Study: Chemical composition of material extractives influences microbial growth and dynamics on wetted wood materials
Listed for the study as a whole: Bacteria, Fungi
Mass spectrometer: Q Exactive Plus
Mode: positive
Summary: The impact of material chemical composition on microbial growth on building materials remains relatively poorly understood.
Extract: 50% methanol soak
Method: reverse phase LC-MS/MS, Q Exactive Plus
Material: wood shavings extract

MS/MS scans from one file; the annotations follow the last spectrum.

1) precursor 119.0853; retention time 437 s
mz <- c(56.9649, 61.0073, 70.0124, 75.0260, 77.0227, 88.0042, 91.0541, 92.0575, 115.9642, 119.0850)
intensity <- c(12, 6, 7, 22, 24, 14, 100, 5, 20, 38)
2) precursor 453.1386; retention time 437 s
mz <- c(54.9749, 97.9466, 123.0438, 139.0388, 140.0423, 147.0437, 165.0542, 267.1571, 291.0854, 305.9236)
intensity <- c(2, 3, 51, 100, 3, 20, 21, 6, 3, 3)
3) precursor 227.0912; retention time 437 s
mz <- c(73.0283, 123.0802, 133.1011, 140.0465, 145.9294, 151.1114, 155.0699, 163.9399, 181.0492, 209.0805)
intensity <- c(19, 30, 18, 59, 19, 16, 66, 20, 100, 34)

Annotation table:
1 (119.0853): The ion is C9H11+. May be an in-source fragment.
Peaks: 91.0541: C7H7+ (loss of C2H4) | 119.0850: precursor
2 (453.1386): Ion C21H25O11+, likely [M+H]+ of C21H24O11; structure open. Likely class: Flavonoids.
Ranked candidates for C21H24O11 [M+H]+: Catechin 7-O-glucopyranoside, OCC1OC(Oc2cc(O)c3c(c2)OC(c2ccc(O)c(O)c2)C(O)C3)C(O)C(O)C1O: 50% | Catechin-5-O-glucoside, OCC1OC(Oc2cc(O)cc3c2CC(O)C(c2ccc(O)c(O)c2)O3)C(O)C(O)C1O: 17% | Catechin 4'-O-glucopyranoside, OCC1OC(Oc2ccc(C3Oc4cc(O)cc(O)c4CC3O)cc2O)C(O)C(O)C1O: 7% | Catechin 3'-glucoside, OCC1OC(Oc2cc(C3Oc4cc(O)cc(O)c4CC3O)ccc2O)C(O)C(O)C1O: 5% | none of these: 21%
Peaks: 123.0438: C7H7O2+ | 139.0388: C7H7O3+ | 147.0437: C9H7O2+ | 165.0542: C9H9O3+
3 (227.0912): Ion C11H15O5+, likely [M+H]+ of C11H14O5; structure open.
Ranked candidates for C11H14O5 [M+H]+: COc1cc(C(=O)CCO)cc(OC)c1O: 44% | COc1cc(C(=O)CCO)cc(CO)c1O: 3% | none of these: 53%
Peaks: 73.0283: C3H5O2+ | 123.0802: C8H11O+ | 140.0465: C7H8O3+• | 155.0699: C8H11O3+ (loss of C3H4O2) | 181.0492: C9H9O4+ (loss of C2H6O) | 209.0805: C11H13O4+ (loss of H2O)
